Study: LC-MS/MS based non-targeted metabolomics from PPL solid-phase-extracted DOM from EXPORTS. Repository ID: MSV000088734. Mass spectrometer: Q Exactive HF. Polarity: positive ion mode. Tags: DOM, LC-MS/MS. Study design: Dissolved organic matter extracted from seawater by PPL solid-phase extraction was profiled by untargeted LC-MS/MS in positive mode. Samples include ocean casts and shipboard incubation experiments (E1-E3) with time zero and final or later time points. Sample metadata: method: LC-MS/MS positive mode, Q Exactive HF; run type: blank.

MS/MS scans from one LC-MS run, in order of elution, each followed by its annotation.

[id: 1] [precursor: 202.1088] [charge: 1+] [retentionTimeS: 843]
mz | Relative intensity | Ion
93.0451 | 47 | C5H5N2+
120.0560 | 130 | C6H6N3+ (loss of C4H6N2)
161.0822 | 999 | C8H9N4+ (loss of C2H3N)
179.0927 | 150 | 
202.1081 | 114 | precursor
Composition C10H12N5+; not identified further. Confidence 0.99.

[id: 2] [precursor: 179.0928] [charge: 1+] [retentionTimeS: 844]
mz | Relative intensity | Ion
68.0501 | 63 | C4H6N+
95.0608 | 301 | C5H7N2+ (loss of C3H4N2O)
97.0401 | 44 | C4H5N2O+ (loss of C4H6N2)
110.0715 | 33 | 
120.0558 | 53 | C6H6N3+ (loss of C2H5NO)
137.0822 | 999 | C6H9N4+ (loss of C2H2O)
161.0823 | 32 | 
179.0927 | 138 | precursor
Composition C8H11N4O+; not identified further. Confidence 1.00.

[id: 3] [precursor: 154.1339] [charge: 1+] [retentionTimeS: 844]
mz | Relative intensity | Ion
57.0454 | 334 | C2H5N2+ (loss of C6H11N)
57.0705 | 201 | C4H9+ (loss of C4H7N3)
81.0453 | 87 | C4H5N2+ (loss of C4H11N)
98.0716 | 999 | C4H8N3+ (loss of C4H8)
111.0920 | 31 | 
154.1336 | 76 | precursor
Likely formula C8H15N3 ([M+H]+, ion C8H16N3+). Confidence 0.95.

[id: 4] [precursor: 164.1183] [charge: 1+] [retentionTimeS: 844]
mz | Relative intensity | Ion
54.0345 | 20 | 
55.0548 | 26 | C4H7+
72.9378 | 16 | 
82.0657 | 190 | C5H8N+ (loss of C4H6N2)
113.9640 | 54 | 
123.0919 | 514 | C7H11N2+ (loss of C2H3N)
131.9742 | 34 | 
164.1183 | 999 | precursor
Composition C9H14N3+; not identified further. Confidence 1.00.

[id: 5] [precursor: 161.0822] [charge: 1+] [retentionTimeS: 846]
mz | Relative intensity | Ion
68.0501 | 463 | C4H6N+ (loss of C4H3N3)
79.0296 | 425 | C4H3N2+ (loss of C4H6N2)
93.0451 | 632 | C5H5N2+ (loss of C3H4N2)
95.0607 | 127 | C5H7N2+ (loss of C3H2N2)
96.0448 | 182 | 
120.0558 | 999 | C6H6N3+ (loss of C2H3N)
121.0637 | 241 | C6H7N3+•
133.0648 | 383 | 
134.0712 | 197 | C7H8N3+ (loss of HCN)
161.0819 | 899 | precursor
Composition C8H9N4+; not identified further. Confidence 1.00.

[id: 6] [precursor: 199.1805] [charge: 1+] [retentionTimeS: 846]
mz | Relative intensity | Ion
55.0550 | 33 | 
69.0705 | 37 | 
72.0450 | 96 | C3H6NO+
74.0970 | 999 | C4H12N+
83.0860 | 88 | C6H11+
100.0761 | 323 | C5H10NO+ (loss of C6H13N)
199.1806 | 248 | precursor
Likely formula C11H22N2O ([M+H]+, ion C11H23N2O+). Confidence 0.96.
Chance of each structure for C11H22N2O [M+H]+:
- 3-cyclohexyl-1,1-diethylurea, CCN(CC)C(=O)NC1CCCCC1, p=20%
- none of these, p=80%

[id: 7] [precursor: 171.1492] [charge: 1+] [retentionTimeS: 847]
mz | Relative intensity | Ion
55.0549 | 110 | C4H7+
72.0450 | 866 | C3H6NO+ (loss of C6H13N)
72.0816 | 34 | 
83.0861 | 297 | C6H11+ (loss of C3H8N2O)
89.0714 | 999 | C3H9N2O+ (loss of C6H10)
111.0918 | 45 | C6H11N2+ (loss of C3H8O)
113.1075 | 44 | C6H13N2+ (loss of C3H6O)
171.1492 | 899 | precursor
Likely formula C9H18N2O ([M+H]+, ion C9H19N2O+). Confidence 0.90.
Chance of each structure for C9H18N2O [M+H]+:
- 3-Cyclohexyl-1,1-dimethylurea, CN(C)C(=O)NC1CCCCC1, p=14%
- none of these, p=86%

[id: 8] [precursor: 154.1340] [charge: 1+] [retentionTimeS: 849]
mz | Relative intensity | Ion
57.0455 | 573 | C2H5N2+ (loss of C6H11N)
57.0706 | 179 | C4H9+ (loss of C4H7N3)
72.0815 | 82 | C4H10N+ (loss of C4H6N2)
81.0453 | 81 | C4H5N2+ (loss of C4H11N)
98.0718 | 999 | C4H8N3+ (loss of C4H8)
109.0766 | 72 | C6H9N2+ (loss of C2H7N)
111.0921 | 173 | C6H11N2+ (loss of C2H5N)
113.1075 | 137 | C6H13N2+ (loss of C2H3N)
137.1078 | 72 | C8H13N2+ (loss of NH3)
154.1338 | 430 | precursor
Composition C8H16N3+; not identified further. Confidence 0.99.

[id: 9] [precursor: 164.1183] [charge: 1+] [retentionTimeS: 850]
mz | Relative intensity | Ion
55.0549 | 32 | C4H7+
82.0657 | 187 | C5H8N+ (loss of C4H6N2)
123.0919 | 503 | C7H11N2+ (loss of C2H3N)
164.1183 | 999 | precursor
Composition C9H14N3+; not identified further. Confidence 1.00.

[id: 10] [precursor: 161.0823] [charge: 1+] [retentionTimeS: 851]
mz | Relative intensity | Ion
68.0502 | 407 | C4H6N+ (loss of C4H3N3)
79.0297 | 293 | C4H3N2+ (loss of C4H6N2)
93.0452 | 659 | C5H5N2+ (loss of C3H4N2)
95.0609 | 168 | C5H7N2+ (loss of C3H2N2)
96.0449 | 219 | 
119.0606 | 169 | C7H7N2+ (loss of CH2N2)
120.0559 | 855 | C6H6N3+ (loss of C2H3N)
121.0638 | 220 | C6H7N3+•
134.0714 | 196 | C7H8N3+ (loss of HCN)
161.0824 | 999 | precursor
Composition C8H9N4+; not identified further. Confidence 1.00.

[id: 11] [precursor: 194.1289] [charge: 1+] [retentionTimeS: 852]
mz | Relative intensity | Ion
54.0345 | 31 | C3H4N+
55.0548 | 36 | C4H7+
71.0498 | 112 | C4H7O+
82.0657 | 120 | C5H8N+
84.0811 | 63 | C5H10N+
100.0761 | 35 | C5H10NO+ (loss of C5H6N2)
112.0759 | 174 | C6H10NO+ (loss of C4H6N2)
123.0911 | 35 | C7H11N2+ (loss of C3H5NO)
153.1017 | 66 | C8H13N2O+ (loss of C2H3N)
194.1284 | 999 | precursor
Composition C10H16N3O+; not identified further. Confidence 0.99.

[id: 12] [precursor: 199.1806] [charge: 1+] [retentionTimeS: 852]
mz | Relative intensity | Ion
55.0549 | 47 | C4H7+
69.0705 | 44 | C5H9+
72.0451 | 51 | C3H6NO+
74.0971 | 999 | C4H12N+
83.0859 | 61 | C6H11+
100.0762 | 323 | C5H10NO+ (loss of C6H13N)
199.1809 | 278 | precursor
Likely formula C11H22N2O ([M+H]+, ion C11H23N2O+). Confidence 0.96.
Chance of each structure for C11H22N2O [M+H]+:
- 3-cyclohexyl-1,1-diethylurea, CCN(CC)C(=O)NC1CCCCC1, p=20%
- none of these, p=80%

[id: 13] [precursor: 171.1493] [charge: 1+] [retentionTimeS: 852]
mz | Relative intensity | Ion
55.0550 | 108 | C4H7+
72.0450 | 897 | C3H6NO+ (loss of C6H13N)
83.0862 | 225 | C6H11+ (loss of C3H8N2O)
89.0715 | 999 | C3H9N2O+ (loss of C6H10)
111.0919 | 65 | C6H11N2+ (loss of C3H8O)
113.1077 | 45 | C6H13N2+ (loss of C3H6O)
154.1344 | 31 | 
171.1493 | 868 | precursor
Likely formula C9H18N2O ([M+H]+, ion C9H19N2O+). Confidence 0.90.
Chance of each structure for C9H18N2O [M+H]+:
- 3-Cyclohexyl-1,1-dimethylurea, CN(C)C(=O)NC1CCCCC1, p=14%
- none of these, p=86%

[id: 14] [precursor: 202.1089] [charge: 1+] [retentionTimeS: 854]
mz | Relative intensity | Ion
68.0500 | 38 | 
93.0453 | 54 | C5H5N2+
120.0557 | 103 | C6H6N3+ (loss of C4H6N2)
121.0633 | 33 | 
161.0823 | 999 | C8H9N4+ (loss of C2H3N)
179.0930 | 122 | 
202.1081 | 97 | precursor
Composition C10H12N5+; not identified further. Confidence 0.99.

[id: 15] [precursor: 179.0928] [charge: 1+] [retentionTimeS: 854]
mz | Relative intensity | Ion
56.0138 | 33 | 
68.0501 | 67 | C4H6N+
95.0609 | 303 | C5H7N2+ (loss of C3H4N2O)
110.0716 | 33 | 
120.0559 | 48 | C6H6N3+ (loss of C2H5NO)
137.0823 | 999 | C6H9N4+ (loss of C2H2O)
161.0820 | 34 | 
179.0927 | 129 | precursor
Composition C8H11N4O+; not identified further. Confidence 1.00.

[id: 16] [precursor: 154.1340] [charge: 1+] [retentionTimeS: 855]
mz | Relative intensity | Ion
57.0455 | 718 | C2H5N2+ (loss of C6H11N)
57.0705 | 192 | C4H9+ (loss of C4H7N3)
70.0656 | 92 | C4H8N+ (loss of C4H8N2)
72.0814 | 138 | C4H10N+ (loss of C4H6N2)
98.0718 | 999 | C4H8N3+ (loss of C4H8)
109.0766 | 151 | C6H9N2+ (loss of C2H7N)
111.0921 | 333 | C6H11N2+ (loss of C2H5N)
113.1076 | 292 | C6H13N2+ (loss of C2H3N)
137.1076 | 127 | C8H13N2+ (loss of NH3)
154.1339 | 882 | precursor
Composition C8H16N3+; not identified further. Confidence 0.99.

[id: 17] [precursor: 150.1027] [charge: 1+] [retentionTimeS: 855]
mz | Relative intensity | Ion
67.0297 | 121 | C3H3N2+ (loss of C5H9N)
67.9354 | 39 | 
68.0331 | 73 | 
68.0501 | 88 | C4H6N+ (loss of C4H6N2)
109.0765 | 550 | C6H9N2+ (loss of C2H3N)
110.0842 | 95 | 
123.0919 | 60 | C7H11N2+ (loss of HCN)
124.0394 | 28 | 
140.9512 | 35 | 
150.1026 | 999 | precursor
Composition C8H12N3+; not identified further. Confidence 0.99.

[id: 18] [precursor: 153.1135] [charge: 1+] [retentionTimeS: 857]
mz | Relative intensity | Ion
70.0658 | 161 | C4H8N+ (loss of C3H5N3)
95.0610 | 77 | C5H7N2+ (loss of C2H6N2)
110.0717 | 77 | C5H8N3+ (loss of C2H5N)
111.0799 | 68 | 
111.0921 | 104 | C6H11N2+ (loss of CH2N2)
112.0872 | 331 | C5H10N3+ (loss of C2H3N)
126.1027 | 85 | C6H12N3+ (loss of HCN)
136.0869 | 115 | C7H10N3+ (loss of NH3)
138.0663 | 92 | 
153.1135 | 999 | precursor
Composition C7H13N4+; not identified further. Confidence 0.99.

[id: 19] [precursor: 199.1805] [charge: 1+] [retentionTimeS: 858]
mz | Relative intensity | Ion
69.0705 | 39 | 
72.0451 | 64 | C3H6NO+
74.0971 | 999 | C4H12N+
83.0861 | 70 | C6H11+
100.0761 | 303 | C5H10NO+ (loss of C6H13N)
199.1806 | 240 | precursor
Likely formula C11H22N2O ([M+H]+, ion C11H23N2O+). Confidence 0.96.
Chance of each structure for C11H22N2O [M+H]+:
- 3-cyclohexyl-1,1-diethylurea, CCN(CC)C(=O)NC1CCCCC1, p=20%
- none of these, p=80%

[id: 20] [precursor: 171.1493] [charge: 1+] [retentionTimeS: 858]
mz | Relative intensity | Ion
55.0549 | 97 | C4H7+
72.0450 | 821 | C3H6NO+ (loss of C6H13N)
72.0813 | 44 | C4H10N+ (loss of C5H9NO)
83.0861 | 231 | C6H11+ (loss of C3H8N2O)
89.0714 | 999 | C3H9N2O+ (loss of C6H10)
111.0921 | 44 | C6H11N2+ (loss of C3H8O)
113.1076 | 54 | C6H13N2+ (loss of C3H6O)
116.9724 | 38 | 
154.1343 | 39 | 
171.1493 | 831 | precursor
Likely formula C9H18N2O ([M+H]+, ion C9H19N2O+). Confidence 0.90.
Chance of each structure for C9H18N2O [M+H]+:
- 3-Cyclohexyl-1,1-dimethylurea, CN(C)C(=O)NC1CCCCC1, p=14%
- none of these, p=86%

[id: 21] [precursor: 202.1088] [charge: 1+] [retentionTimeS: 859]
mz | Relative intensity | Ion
93.0452 | 53 | C5H5N2+
119.0605 | 40 | 
120.0559 | 115 | C6H6N3+ (loss of C4H6N2)
121.0638 | 42 | 
161.0823 | 999 | C8H9N4+ (loss of C2H3N)
179.0927 | 159 | 
202.1084 | 121 | precursor
Composition C10H12N5+; not identified further. Confidence 0.99.

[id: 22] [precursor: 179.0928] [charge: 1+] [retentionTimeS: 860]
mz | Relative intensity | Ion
56.0138 | 37 | 
68.0502 | 72 | C4H6N+
95.0609 | 296 | C5H7N2+ (loss of C3H4N2O)
120.0559 | 51 | C6H6N3+ (loss of C2H5NO)
137.0823 | 999 | C6H9N4+ (loss of C2H2O)
161.0822 | 32 | 
179.0926 | 125 | precursor
Composition C8H11N4O+; not identified further. Confidence 1.00.

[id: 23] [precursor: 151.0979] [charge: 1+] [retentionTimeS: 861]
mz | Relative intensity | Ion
68.0501 | 307 | C4H6N+ (loss of C3H5N3)
69.0453 | 92 | C3H5N2+ (loss of C4H6N2)
83.0605 | 61 | C4H7N2+ (loss of C3H4N2)
109.0763 | 136 | C6H9N2+ (loss of CH2N2)
110.0711 | 237 | C5H8N3+ (loss of C2H3N)
110.0795 | 84 | 
111.0794 | 999 | 
123.0804 | 90 | 
124.0873 | 160 | C6H10N3+ (loss of HCN)
151.0972 | 949 | precursor
Composition C7H11N4+; not identified further. Confidence 0.99.

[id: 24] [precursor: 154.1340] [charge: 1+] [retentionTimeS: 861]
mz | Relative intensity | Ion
57.0455 | 638 | C2H5N2+ (loss of C6H11N)
57.0706 | 177 | C4H9+ (loss of C4H7N3)
68.9432 | 119 | 
72.0812 | 123 | C4H10N+ (loss of C4H6N2)
98.0717 | 763 | C4H8N3+ (loss of C4H8)
109.0765 | 204 | C6H9N2+ (loss of C2H7N)
111.0921 | 334 | C6H11N2+ (loss of C2H5N)
113.1077 | 352 | C6H13N2+ (loss of C2H3N)
137.1079 | 148 | C8H13N2+ (loss of NH3)
154.1339 | 999 | precursor
Composition C8H16N3+; not identified further. Confidence 0.99.

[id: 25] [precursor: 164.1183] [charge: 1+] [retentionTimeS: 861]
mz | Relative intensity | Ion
55.0549 | 26 | C4H7+
82.0657 | 180 | C5H8N+ (loss of C4H6N2)
123.0919 | 487 | C7H11N2+ (loss of C2H3N)
164.1183 | 999 | precursor
Composition C9H14N3+; not identified further. Confidence 1.00.

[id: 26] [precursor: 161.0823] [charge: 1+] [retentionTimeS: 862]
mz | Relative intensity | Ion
68.0501 | 458 | C4H6N+ (loss of C4H3N3)
79.0297 | 281 | C4H3N2+ (loss of C4H6N2)
93.0452 | 703 | C5H5N2+ (loss of C3H4N2)
96.0448 | 242 | 
119.0606 | 168 | C7H7N2+ (loss of CH2N2)
120.0559 | 875 | C6H6N3+ (loss of C2H3N)
121.0637 | 277 | C6H7N3+•
133.0649 | 210 | 
134.0715 | 205 | C7H8N3+ (loss of HCN)
161.0825 | 999 | precursor
Composition C8H9N4+; not identified further. Confidence 1.00.

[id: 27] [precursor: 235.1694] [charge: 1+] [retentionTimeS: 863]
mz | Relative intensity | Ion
57.0706 | 357 | C4H9+
76.9031 | 51 | 
83.1131 | 58 | 
179.1073 | 395 | C11H15O2+ (loss of C4H8)
224.0620 | 92 | 
235.1693 | 999 | precursor
Likely formula C15H22O2 ([M+H]+, ion C15H23O2+). Confidence 0.92.
Chance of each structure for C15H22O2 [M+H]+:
- 3,5-Ditert-butyl-4-hydroxybenzaldehyde, CC(C)(C)c1cc(C=O)cc(C(C)(C)C)c1O, p=34%
- 3,5-Di-tert-butylsalicylaldehyde, CC(C)(C)c1cc(C=O)c(O)c(C(C)(C)C)c1, p=5%
- none of these, p=61%

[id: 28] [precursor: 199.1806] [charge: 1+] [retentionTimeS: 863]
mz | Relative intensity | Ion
55.0549 | 49 | C4H7+
69.0704 | 51 | C5H9+
72.0450 | 66 | C3H6NO+
74.0970 | 999 | C4H12N+
83.0859 | 83 | C6H11+
100.0760 | 270 | C5H10NO+ (loss of C6H13N)
199.1805 | 208 | precursor
Likely formula C11H22N2O ([M+H]+, ion C11H23N2O+). Confidence 0.96.
Chance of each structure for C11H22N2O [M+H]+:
- 3-cyclohexyl-1,1-diethylurea, CCN(CC)C(=O)NC1CCCCC1, p=20%
- none of these, p=80%

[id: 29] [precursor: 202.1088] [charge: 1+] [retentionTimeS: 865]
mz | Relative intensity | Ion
93.0454 | 42 | C5H5N2+
96.0449 | 31 | 
120.0561 | 138 | C6H6N3+ (loss of C4H6N2)
121.0638 | 37 | 
161.0822 | 999 | C8H9N4+ (loss of C2H3N)
179.0930 | 132 | 
202.1083 | 108 | precursor
Composition C10H12N5+; not identified further. Confidence 0.99.

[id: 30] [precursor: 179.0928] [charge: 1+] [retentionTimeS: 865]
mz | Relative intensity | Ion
56.0138 | 65 | C2H2NO+
68.0500 | 51 | C4H6N+
95.0608 | 303 | C5H7N2+ (loss of C3H4N2O)
97.0402 | 41 | C4H5N2O+ (loss of C4H6N2)
120.0561 | 44 | C6H6N3+ (loss of C2H5NO)
137.0823 | 999 | C6H9N4+ (loss of C2H2O)
161.0826 | 39 | 
179.0925 | 130 | precursor
Composition C8H11N4O+; not identified further. Confidence 1.00.
